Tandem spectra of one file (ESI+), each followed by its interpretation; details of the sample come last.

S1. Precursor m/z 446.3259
+++ [above 20% of base peak]: 428.3157 [C27H42NO3+] / 429.3188
++ [5-20%]: 430.3245 / 446.3275 [precursor]
Annotation: Composition C27H44NO4+; not identified further. Class: Steroids and steroid derivatives. (p = 1.00). RT 3.0 min.

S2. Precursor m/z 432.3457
+++ [above 20% of base peak]: 112.0748 [C6H10NO+] / 414.3343 [C27H44NO2+] / 415.3414 [C27H45NO2+•]
++ [5-20%]: 98.0869 / 121.0966 / 135.0911 / 143.0834 / 146.0275 / 161.1304 / 162.1314 / 197.1266 / 201.0338 / 213.1589 / 302.1217 / 328.0802
+ [below 5%]: 107.0850 [C8H11+] / 140.1070 [C8H14NO+] / 145.0997 [C11H13+] / 147.0306 / 175.1503 / 184.1163 / 416.3416
Annotation: Composition C27H46NO3+; not identified further. (p = 0.94). RT 3.1 min.

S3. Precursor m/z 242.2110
+++ [above 20% of base peak]: 182.1892 [C12H24N+] / 242.2111 [precursor]
+ [below 5%]: 183.1923
Annotation: Ion C14H28NO2+, likely [M+H]+ of C14H27NO2; structure open. (p = 0.93). RT 3.1 min.

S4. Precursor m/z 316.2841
+++ [above 20% of base peak]: 252.2679 [C17H34N+] / 298.2738 [C18H36NO2+]
++ [5-20%]: 253.2703 / 299.2771
Annotation: Composition C18H38NO3+; not identified further. Another ion of the same compound would help confirm this. (p = 0.92). RT 3.5 min.

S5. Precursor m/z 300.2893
+++ [above 20% of base peak]: 300.2889 [precursor]
++ [5-20%]: 247.2417 [C18H31+] / 265.2522 [C18H33O+]
+ [below 5%]: 81.0683 / 83.0851 [C6H11+] / 85.1007 [C6H13+] / 95.0843 [C7H11+] / 97.0642 [C6H9O+] / 97.0997 / 121.1007 [C9H13+] / 125.0944 / 135.1151 / 139.1105 [C9H15O+] / 149.1328 [C11H17+] / 153.1259 [C10H17O+] / 157.1189 / 163.1477 [C12H19+] / 167.1424 / 177.1629 / 181.1569 / 195.1743 / 266.2547
Annotation: Composition C18H38NO2+; not identified further. Class: Fatty Acyls. (p = 0.99). RT 3.6 min.

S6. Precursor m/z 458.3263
+++ [above 20% of base peak]: 458.3265 [precursor]
++ [5-20%]: 440.3157 [C28H42NO3+]
+ [below 5%]: 119.0851 [C9H11+] / 131.0832 / 145.1003 [C11H13+] / 147.1137 / 159.1163 [C12H15+] / 161.1306 / 185.1328 / 197.1308 [C15H17+] / 302.2181 / 394.3140 / 396.3251 [C27H42NO+] / 422.3065 / 423.2935 / 441.3082 / 442.3078
Annotation: Composition C28H44NO4+; not identified further. (p = 0.99). RT 4.3 min.

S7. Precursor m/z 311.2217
+++ [above 20% of base peak]: 293.2089 [C18H29O3+] / 294.2176 [C18H30O3+•]
++ [5-20%]: 80.0508 / 81.0600 / 83.0847 [C6H11+] / 91.0554 / 93.0680 / 99.0778 / 108.0538 / 121.0591 / 125.0400 / 135.1143 / 147.1134 / 192.1447 / 265.1732 / 275.0073 / 279.0918 / 291.0912 / 291.2104 / 292.2223 / 293.1428 / 296.1731
Annotation: Ion C18H31O4+, likely [M+H]+ of C18H30O4; structure open. (p = 0.94). RT 4.5 min.

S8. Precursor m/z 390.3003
+++ [above 20% of base peak]: 390.3002 [precursor]
++ [5-20%]: 354.2788 [C24H36NO+] / 388.3222
+ [below 5%]: 81.0700 [C6H9+] / 93.0677 / 95.0856 [C7H11+] / 105.0682 / 121.1015 [C9H13+] / 133.1009 [C10H13+] / 135.1142 / 147.1182 / 149.1335 / 159.1154 [C12H15+] / 161.1323 [C12H17+] / 163.1478 [C12H19+] / 177.1257 [C12H17O+] / 195.1371 [C12H19O2+] / 336.2687 [C24H34N+] / 337.2652 / 355.2771 / 357.2789 / 372.2884 [C24H38NO2+]
Annotation: Composition C24H40NO3+; not identified further. Class: Steroids and steroid derivatives. (p = 0.96). RT 4.9 min.
Possible structures for C24H39NO3 [M+H]+ (probability): CC(CCC(=O)O)C1CCC2C3CCC4N(C)C(=O)CCC4(C)C3CCC12C, p=8% | CC1CC2NC(=O)CCC2(C)C2CCC3(C)C(C(C)CCC(=O)O)CCC3C12, p=7% | CN1C(=O)CCC2(C)C3CCC4(C)C(CCCCC(=O)O)CCC4C3CCC12, p=5% | CC(CCC(=O)O)C1CCC2C3CCC4CCCC(N)C4(C)C3CC(=O)C12C, p=4% | something else, p=76%

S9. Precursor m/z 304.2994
+++ [above 20% of base peak]: 80.0484 [C5H6N+] / 304.3000 [precursor]
+ [below 5%]: 85.0971 / 165.0476 / 165.9836 / 175.0284 / 201.0355 / 217.9842 / 282.1031 / 292.7291
Annotation: Composition C21H38N+; not identified further. Class: Pyridines and derivatives. (p = 1.00). RT 5.7 min.

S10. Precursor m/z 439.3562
+++ [above 20% of base peak]: 95.0840 / 135.1144 / 149.1314 [C11H17+] / 161.1323 [C12H17+] / 175.1471 [C13H19+] / 177.1640 / 219.1744 [C15H23O+] / 245.1888 [C17H25O+] / 273.2224 / 285.2201 [C20H29O+] / 421.3444 [C30H45O+] / 439.3560 [precursor]
++ [5-20%]: 121.0984 / 133.0995 / 187.1461 / 189.1650 / 193.1571 [C13H21O+] / 195.1719 / 201.1630 [C15H21+] / 207.1711 / 299.2364 [C21H31O+] / 409.3458 [C29H45O+]
Annotation: Composition C30H47O2+; not identified further. (p = 1.00). RT 5.8 min.

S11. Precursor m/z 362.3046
+++ [above 20% of base peak]: 121.0649 [C8H9O+] / 138.0867
++ [5-20%]: 81.0688 [C6H9+] / 103.0538 [C8H7+] / 122.0773 / 138.0674 / 139.1002 / 149.0260 / 153.0984 / 204.8790 / 231.2114 / 232.0531 / 233.0545 / 252.1387 / 287.1187 / 298.0840 / 307.2243 / 321.1775 / 323.2175 / 360.3600 / 360.3880
+ [below 5%]: 116.9636
Annotation: Composition C23H40NO2+; not identified further. Class: Phenols. (p = 0.99). RT 6.1 min.

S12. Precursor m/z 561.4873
+++ [above 20% of base peak]: 81.0687 [C6H9+] / 83.0848 [C6H11+] / 95.0844 [C7H11+] / 97.1000 [C7H13+] / 109.0996 / 111.1153 [C8H15+] / 121.1008 [C9H13+] / 123.1154 [C9H15+] / 161.1324 [C12H17+] / 175.1481 [C13H19+] / 179.1427 [C12H19O+] / 245.2243 [C18H29+] / 263.2360 [C18H31O+] / 543.4736 [C36H63O3+] / 561.4856 [precursor]
++ [5-20%]: 119.0832 / 125.1313 [C9H17+] / 133.0993 / 147.1162 [C11H15+] / 151.1464 [C11H19+] / 163.1464 [C12H19+] / 193.1582 [C13H21O+]
Annotation: Composition C36H65O4+; not identified further. Class: Fatty Acyls. (p = 1.00). RT 6.5 min.

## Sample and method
Source: Homo sapiens
MS platform: maXis
Clinical group: healthy
Method: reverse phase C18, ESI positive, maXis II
Extract: methanol-water (1:1)
Material: feces
Study: twin study
Keywords: fecal, NAFLD, twins
